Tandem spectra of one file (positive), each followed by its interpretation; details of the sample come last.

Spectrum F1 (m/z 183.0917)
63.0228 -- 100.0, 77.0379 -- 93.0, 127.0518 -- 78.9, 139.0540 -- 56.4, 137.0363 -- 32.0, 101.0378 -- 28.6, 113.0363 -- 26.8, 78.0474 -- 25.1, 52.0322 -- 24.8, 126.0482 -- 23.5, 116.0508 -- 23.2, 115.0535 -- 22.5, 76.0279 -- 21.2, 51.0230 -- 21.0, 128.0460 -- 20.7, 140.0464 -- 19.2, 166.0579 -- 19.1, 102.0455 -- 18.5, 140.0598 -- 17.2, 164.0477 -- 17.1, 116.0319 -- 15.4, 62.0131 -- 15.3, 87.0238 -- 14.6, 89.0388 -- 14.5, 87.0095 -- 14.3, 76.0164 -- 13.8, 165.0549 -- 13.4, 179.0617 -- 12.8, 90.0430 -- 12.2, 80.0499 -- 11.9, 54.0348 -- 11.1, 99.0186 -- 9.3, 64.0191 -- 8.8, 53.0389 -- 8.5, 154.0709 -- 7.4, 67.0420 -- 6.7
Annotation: Ion C12H11N2+, likely [M+H]+ of C12H10N2; structure open. RT 1.7 min.
Assigned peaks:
  139.0540: C11H7+ (CH4N2 lost)
  115.0535: C9H7+ (C3H4N2 lost)
  101.0378: C8H5+ (C4H6N2 lost)
  89.0388: C7H5+ (C5H6N2 lost)
  80.0499: C5H6N+
  77.0379: C6H5+
  64.0191: C4H2N+
  63.0228: C5H3+
  54.0348: C3H4N+
  53.0389: C4H5+
  51.0230: C4H3+

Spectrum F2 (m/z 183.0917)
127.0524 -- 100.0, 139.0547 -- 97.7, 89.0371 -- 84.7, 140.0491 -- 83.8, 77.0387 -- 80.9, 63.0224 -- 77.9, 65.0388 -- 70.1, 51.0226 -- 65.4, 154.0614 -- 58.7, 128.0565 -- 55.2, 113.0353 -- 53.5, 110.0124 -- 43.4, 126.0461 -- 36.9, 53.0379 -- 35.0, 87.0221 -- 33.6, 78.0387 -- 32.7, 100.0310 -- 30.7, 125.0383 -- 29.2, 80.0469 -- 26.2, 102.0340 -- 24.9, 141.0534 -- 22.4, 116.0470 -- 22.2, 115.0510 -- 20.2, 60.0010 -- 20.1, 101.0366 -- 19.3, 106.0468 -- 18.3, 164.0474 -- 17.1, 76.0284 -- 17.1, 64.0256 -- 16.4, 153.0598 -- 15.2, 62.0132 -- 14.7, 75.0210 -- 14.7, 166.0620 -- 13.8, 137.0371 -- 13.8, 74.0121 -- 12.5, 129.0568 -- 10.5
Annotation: Ion C12H11N2+, likely [M+H]+ of C12H10N2; structure open. RT 1.7 min.
Candidates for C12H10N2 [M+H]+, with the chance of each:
  5,10-dihydrophenazine, c1ccc2c(c1)Nc1ccccc1N2, p=19%
  9H-carbazol-3-amine, Nc1ccc2[nH]c3ccccc3c2c1, p=4%
  not listed, p=77%
Assigned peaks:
  140.0491: C10H6N+ (C2H5N lost)
  139.0547: C11H7+ (CH4N2 lost)
  127.0524: C10H7+ (C2H4N2 lost)
  102.0340: C7H4N+ (C5H7N lost)
  101.0366: C8H5+ (C4H6N2 lost)
  89.0371: C7H5+ (C5H6N2 lost)
  77.0387: C6H5+
  65.0388: C5H5+
  63.0224: C5H3+
  53.0379: C4H5+
  51.0226: C4H3+

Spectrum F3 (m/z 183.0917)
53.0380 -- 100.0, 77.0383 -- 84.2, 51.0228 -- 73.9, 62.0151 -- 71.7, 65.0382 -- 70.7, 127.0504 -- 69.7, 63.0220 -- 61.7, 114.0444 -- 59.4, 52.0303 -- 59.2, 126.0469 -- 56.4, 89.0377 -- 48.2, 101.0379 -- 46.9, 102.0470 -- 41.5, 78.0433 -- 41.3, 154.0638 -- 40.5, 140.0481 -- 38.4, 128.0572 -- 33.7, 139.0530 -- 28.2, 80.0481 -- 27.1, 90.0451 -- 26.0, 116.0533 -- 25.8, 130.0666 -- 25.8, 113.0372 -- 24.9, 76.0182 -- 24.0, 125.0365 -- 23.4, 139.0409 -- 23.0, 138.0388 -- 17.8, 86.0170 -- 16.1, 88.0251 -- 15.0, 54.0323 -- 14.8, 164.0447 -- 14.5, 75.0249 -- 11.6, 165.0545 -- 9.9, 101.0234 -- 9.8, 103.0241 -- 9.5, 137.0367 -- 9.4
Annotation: Ion C12H11N2+, likely [M+H]+ of C12H10N2; structure open. RT 1.7 min.
Candidates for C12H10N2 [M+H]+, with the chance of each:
  5,10-dihydrophenazine, c1ccc2c(c1)Nc1ccccc1N2, p=19%
  9H-carbazol-3-amine, Nc1ccc2[nH]c3ccccc3c2c1, p=4%
  not listed, p=77%
Assigned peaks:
  154.0638: C11H8N+ (CH3N lost)
  140.0481: C10H6N+ (C2H5N lost)
  139.0530: C11H7+ (CH4N2 lost)
  113.0372: C9H5+ (C3H6N2 lost)
  101.0379: C8H5+ (C4H6N2 lost)
  89.0377: C7H5+ (C5H6N2 lost)
  80.0481: C5H6N+
  77.0383: C6H5+
  65.0382: C5H5+
  63.0220: C5H3+
  53.0380: C4H5+
  51.0228: C4H3+

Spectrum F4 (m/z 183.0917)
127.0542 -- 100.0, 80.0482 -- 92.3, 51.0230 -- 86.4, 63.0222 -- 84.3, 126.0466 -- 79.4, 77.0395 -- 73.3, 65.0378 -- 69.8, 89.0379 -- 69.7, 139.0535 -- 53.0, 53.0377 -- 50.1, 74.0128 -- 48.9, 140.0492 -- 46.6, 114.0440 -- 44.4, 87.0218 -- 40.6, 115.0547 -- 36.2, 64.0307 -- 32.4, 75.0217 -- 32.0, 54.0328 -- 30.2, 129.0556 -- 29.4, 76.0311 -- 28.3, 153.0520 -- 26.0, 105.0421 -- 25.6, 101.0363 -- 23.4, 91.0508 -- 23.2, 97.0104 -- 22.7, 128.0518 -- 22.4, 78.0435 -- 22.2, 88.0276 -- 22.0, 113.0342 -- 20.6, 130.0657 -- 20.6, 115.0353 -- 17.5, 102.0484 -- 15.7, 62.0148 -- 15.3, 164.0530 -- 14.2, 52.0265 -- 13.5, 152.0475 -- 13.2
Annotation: Ion C12H11N2+, likely [M+H]+ of C12H10N2; structure open. RT 1.7 min.
Candidates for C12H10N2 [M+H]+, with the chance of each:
  5,10-dihydrophenazine, c1ccc2c(c1)Nc1ccccc1N2, p=7%
  9H-carbazol-3-amine, Nc1ccc2[nH]c3ccccc3c2c1, p=5%
  not listed, p=88%
Assigned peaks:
  152.0475: C11H6N+ (CH5N lost)
  140.0492: C10H6N+ (C2H5N lost)
  139.0535: C11H7+ (CH4N2 lost)
  130.0657: C9H8N+ (C3H3N lost)
  127.0542: C10H7+ (C2H4N2 lost)
  115.0547: C9H7+ (C3H4N2 lost)
  89.0379: C7H5+ (C5H6N2 lost)
  80.0482: C5H6N+
  77.0395: C6H5+
  65.0378: C5H5+
  63.0222: C5H3+
  54.0328: C3H4N+
  53.0377: C4H5+
  51.0230: C4H3+

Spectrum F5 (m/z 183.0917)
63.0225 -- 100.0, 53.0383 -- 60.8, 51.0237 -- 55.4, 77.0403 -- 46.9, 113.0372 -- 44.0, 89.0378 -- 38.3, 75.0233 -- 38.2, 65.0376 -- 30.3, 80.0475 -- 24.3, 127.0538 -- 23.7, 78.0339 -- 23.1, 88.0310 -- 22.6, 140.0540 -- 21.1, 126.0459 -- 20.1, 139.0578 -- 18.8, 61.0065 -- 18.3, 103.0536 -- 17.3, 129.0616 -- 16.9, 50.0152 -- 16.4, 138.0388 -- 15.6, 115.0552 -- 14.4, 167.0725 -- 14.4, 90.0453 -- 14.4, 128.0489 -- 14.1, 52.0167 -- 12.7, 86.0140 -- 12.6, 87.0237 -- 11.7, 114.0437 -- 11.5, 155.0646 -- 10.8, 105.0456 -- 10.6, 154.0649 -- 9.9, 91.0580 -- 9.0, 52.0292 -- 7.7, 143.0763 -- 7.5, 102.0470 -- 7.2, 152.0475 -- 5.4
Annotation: Ion C12H11N2+, likely [M+H]+ of C12H10N2; structure open. RT 1.7 min.
Candidates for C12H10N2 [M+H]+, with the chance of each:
  5,10-dihydrophenazine, c1ccc2c(c1)Nc1ccccc1N2, p=7%
  9H-carbazol-3-amine, Nc1ccc2[nH]c3ccccc3c2c1, p=5%
  not listed, p=88%
Assigned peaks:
  154.0649: C11H8N+ (CH3N lost)
  152.0475: C11H6N+ (CH5N lost)
  128.0489: C9H6N+ (C3H5N lost)
  127.0538: C10H7+ (C2H4N2 lost)
  115.0552: C9H7+ (C3H4N2 lost)
  113.0372: C9H5+ (C3H6N2 lost)
  105.0456: C6H5N2+ (C6H6 lost)
  103.0536: C8H7+ (C4H4N2 lost)
  89.0378: C7H5+ (C5H6N2 lost)
  78.0339: C5H4N+
  65.0376: C5H5+
  63.0225: C5H3+
  53.0383: C4H5+
  52.0167: C3H2N+
  51.0237: C4H3+

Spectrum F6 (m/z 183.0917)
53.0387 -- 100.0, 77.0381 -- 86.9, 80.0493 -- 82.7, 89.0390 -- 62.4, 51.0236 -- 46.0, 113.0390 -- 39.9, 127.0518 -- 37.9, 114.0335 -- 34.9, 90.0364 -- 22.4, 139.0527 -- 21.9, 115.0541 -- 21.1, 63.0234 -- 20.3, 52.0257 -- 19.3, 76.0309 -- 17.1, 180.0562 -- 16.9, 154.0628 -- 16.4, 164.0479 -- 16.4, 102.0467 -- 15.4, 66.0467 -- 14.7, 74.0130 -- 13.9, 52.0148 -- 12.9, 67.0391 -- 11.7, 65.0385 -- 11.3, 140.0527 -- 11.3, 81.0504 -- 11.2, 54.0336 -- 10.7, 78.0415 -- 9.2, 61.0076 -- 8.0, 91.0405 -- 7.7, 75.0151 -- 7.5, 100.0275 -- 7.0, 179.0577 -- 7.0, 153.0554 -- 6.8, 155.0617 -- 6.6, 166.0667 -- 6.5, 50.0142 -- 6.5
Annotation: Ion formula probably C12H11N2+. RT 1.7 min.
Candidates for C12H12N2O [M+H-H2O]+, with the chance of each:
  4,4`-Oxydianiline, Nc1ccc(Oc2ccc(N)cc2)cc1, p=12%
  not listed, p=88%
Assigned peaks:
  139.0527: C11H7+ (CH4N2 lost)
  115.0541: C9H7+ (C3H4N2 lost)
  113.0390: C9H5+ (C3H6N2 lost)
  89.0390: C7H5+ (C5H6N2 lost)
  80.0493: C5H6N+
  77.0381: C6H5+
  65.0385: C5H5+
  63.0234: C5H3+
  54.0336: C3H4N+
  53.0387: C4H5+
  51.0236: C4H3+

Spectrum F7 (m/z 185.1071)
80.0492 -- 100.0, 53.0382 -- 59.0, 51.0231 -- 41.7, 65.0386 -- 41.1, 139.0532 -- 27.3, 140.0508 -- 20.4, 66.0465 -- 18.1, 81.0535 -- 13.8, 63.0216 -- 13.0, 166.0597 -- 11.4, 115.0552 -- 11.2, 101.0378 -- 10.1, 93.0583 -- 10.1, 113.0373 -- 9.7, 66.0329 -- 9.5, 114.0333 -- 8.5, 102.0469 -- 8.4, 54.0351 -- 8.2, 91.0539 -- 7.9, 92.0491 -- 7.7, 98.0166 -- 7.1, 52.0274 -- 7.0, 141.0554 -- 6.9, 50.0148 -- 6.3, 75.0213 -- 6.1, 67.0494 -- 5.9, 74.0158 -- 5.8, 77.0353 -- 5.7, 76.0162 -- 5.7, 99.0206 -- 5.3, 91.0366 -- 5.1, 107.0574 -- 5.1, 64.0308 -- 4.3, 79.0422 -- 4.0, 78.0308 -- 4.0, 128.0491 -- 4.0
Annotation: Ion C12H13N2+, likely [M+H]+ of C12H12N2; structure open. RT 1.8 min.
Assigned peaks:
  139.0532: C11H7+ (CH6N2 lost)
  115.0552: C9H7+ (C3H6N2 lost)
  113.0373: C9H5+ (C3H8N2 lost)
  101.0378: C8H5+ (C4H8N2 lost)
  92.0491: C6H6N+ (C6H7N lost)
  91.0539: C7H7+ (C5H6N2 lost)
  80.0492: C5H6N+
  66.0329: C4H4N+
  65.0386: C5H5+
  63.0216: C5H3+
  54.0351: C3H4N+
  53.0382: C4H5+
  51.0231: C4H3+

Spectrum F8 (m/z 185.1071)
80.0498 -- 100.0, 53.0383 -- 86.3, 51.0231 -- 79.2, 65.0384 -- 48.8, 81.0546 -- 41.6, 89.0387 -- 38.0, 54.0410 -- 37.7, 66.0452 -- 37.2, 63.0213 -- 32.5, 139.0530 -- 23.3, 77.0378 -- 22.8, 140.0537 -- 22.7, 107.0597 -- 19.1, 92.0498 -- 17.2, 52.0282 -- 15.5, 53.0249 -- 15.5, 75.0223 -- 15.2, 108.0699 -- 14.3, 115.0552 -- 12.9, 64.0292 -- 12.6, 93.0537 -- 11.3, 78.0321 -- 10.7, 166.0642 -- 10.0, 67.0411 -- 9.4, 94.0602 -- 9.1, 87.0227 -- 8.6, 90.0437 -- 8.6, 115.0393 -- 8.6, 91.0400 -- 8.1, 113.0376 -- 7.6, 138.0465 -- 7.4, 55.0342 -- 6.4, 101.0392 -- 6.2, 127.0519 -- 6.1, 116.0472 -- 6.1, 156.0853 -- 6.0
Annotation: Ion C12H13N2+, likely [M+H]+ of C12H12N2; structure open. RT 1.8 min.
Assigned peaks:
  139.0530: C11H7+ (CH6N2 lost)
  115.0552: C9H7+ (C3H6N2 lost)
  113.0376: C9H5+ (C3H8N2 lost)
  107.0597: C6H7N2+ (C6H6 lost)
  101.0392: C8H5+ (C4H8N2 lost)
  92.0498: C6H6N+ (C6H7N lost)
  89.0387: C7H5+ (C5H8N2 lost)
  80.0498: C5H6N+
  78.0321: C5H4N+
  77.0378: C6H5+
  65.0384: C5H5+
  63.0213: C5H3+
  53.0383: C4H5+
  51.0231: C4H3+

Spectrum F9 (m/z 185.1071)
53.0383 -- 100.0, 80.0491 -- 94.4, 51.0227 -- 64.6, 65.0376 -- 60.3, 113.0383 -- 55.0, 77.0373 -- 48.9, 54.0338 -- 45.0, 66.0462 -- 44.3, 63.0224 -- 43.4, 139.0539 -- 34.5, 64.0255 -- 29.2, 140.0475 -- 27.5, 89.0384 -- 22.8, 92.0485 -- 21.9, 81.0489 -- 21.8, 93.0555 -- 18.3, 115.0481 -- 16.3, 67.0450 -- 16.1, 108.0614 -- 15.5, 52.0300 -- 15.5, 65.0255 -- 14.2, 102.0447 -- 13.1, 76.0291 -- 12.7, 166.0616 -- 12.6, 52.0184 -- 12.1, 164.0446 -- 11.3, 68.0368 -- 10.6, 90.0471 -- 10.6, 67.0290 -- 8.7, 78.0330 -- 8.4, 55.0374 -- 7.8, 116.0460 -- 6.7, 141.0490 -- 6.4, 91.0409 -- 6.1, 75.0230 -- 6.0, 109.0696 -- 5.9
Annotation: Ion C12H13N2+, likely [M+H]+ of C12H12N2; structure open. RT 1.8 min.
Assigned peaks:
  140.0475: C10H6N+ (C2H7N lost)
  139.0539: C11H7+ (CH6N2 lost)
  113.0383: C9H5+ (C3H8N2 lost)
  92.0485: C6H6N+ (C6H7N lost)
  89.0384: C7H5+ (C5H8N2 lost)
  80.0491: C5H6N+
  78.0330: C5H4N+
  77.0373: C6H5+
  67.0290: C3H3N2+
  65.0376: C5H5+
  63.0224: C5H3+
  54.0338: C3H4N+
  53.0383: C4H5+
  52.0184: C3H2N+
  51.0227: C4H3+

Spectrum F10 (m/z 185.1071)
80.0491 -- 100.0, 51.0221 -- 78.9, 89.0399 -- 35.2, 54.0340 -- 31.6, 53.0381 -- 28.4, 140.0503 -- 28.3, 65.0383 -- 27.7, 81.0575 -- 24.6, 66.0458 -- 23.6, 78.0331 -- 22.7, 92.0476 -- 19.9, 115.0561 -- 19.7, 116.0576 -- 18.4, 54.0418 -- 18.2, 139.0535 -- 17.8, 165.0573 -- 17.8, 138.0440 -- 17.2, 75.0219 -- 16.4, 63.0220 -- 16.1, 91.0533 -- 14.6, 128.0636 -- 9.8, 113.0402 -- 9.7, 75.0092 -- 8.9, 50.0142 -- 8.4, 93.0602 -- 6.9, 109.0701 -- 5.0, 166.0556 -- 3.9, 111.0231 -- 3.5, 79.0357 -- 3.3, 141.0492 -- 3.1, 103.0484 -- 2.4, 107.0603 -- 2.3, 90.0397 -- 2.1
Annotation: Ion C12H13N2+, likely [M+H]+ of C12H12N2; structure open. RT 1.8 min.
Assigned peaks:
  140.0503: C10H6N+ (C2H7N lost)
  139.0535: C11H7+ (CH6N2 lost)
  92.0476: C6H6N+ (C6H7N lost)
  91.0533: C7H7+ (C5H6N2 lost)
  89.0399: C7H5+ (C5H8N2 lost)
  80.0491: C5H6N+
  78.0331: C5H4N+
  65.0383: C5H5+
  63.0220: C5H3+
  54.0340: C3H4N+
  53.0381: C4H5+
  51.0221: C4H3+

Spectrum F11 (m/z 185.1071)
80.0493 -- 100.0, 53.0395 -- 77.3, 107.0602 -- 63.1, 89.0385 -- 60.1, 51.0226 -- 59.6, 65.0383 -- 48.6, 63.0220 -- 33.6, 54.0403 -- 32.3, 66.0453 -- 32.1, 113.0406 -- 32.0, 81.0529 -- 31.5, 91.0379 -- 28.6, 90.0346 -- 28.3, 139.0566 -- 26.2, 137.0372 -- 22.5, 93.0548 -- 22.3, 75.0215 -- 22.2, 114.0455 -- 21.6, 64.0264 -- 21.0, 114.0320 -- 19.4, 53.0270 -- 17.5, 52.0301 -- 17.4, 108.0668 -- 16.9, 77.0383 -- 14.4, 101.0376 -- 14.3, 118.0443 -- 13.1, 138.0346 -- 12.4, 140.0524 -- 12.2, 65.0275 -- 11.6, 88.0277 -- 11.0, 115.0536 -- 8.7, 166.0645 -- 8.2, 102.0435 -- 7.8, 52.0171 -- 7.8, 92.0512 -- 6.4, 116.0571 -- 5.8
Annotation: Ion C12H13N2+, likely [M+H]+ of C12H12N2; structure open. RT 1.8 min.
Assigned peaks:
  115.0536: C9H7+ (C3H6N2 lost)
  107.0602: C6H7N2+ (C6H6 lost)
  101.0376: C8H5+ (C4H8N2 lost)
  90.0346: C6H4N+ (C6H9N lost)
  89.0385: C7H5+ (C5H8N2 lost)
  80.0493: C5H6N+
  77.0383: C6H5+
  65.0383: C5H5+
  63.0220: C5H3+
  53.0395: C4H5+
  52.0171: C3H2N+
  51.0226: C4H3+

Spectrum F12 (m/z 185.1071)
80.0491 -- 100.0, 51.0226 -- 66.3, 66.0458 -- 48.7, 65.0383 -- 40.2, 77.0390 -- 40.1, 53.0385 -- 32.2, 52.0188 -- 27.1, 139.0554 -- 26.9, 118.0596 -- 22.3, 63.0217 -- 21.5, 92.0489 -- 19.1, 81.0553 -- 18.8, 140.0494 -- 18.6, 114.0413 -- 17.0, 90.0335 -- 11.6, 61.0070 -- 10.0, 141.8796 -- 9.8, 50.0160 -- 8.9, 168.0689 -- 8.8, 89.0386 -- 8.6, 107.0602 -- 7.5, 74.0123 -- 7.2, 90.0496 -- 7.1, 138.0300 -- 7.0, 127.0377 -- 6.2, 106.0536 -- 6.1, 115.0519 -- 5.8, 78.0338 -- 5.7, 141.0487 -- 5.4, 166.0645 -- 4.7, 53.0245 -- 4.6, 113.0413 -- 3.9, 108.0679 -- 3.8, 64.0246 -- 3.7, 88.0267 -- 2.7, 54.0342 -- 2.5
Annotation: Ion C12H13N2+, likely [M+H]+ of C12H12N2; structure open. RT 1.8 min.
Assigned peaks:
  140.0494: C10H6N+ (C2H7N lost)
  139.0554: C11H7+ (CH6N2 lost)
  107.0602: C6H7N2+ (C6H6 lost)
  92.0489: C6H6N+ (C6H7N lost)
  90.0335: C6H4N+ (C6H9N lost)
  89.0386: C7H5+ (C5H8N2 lost)
  80.0491: C5H6N+
  78.0338: C5H4N+
  77.0390: C6H5+
  65.0383: C5H5+
  63.0217: C5H3+
  53.0385: C4H5+
  52.0188: C3H2N+
  51.0226: C4H3+

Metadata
Species: Antarctic bacteria
MS platform: Agilent QTOF
Medium: ISP2
Title: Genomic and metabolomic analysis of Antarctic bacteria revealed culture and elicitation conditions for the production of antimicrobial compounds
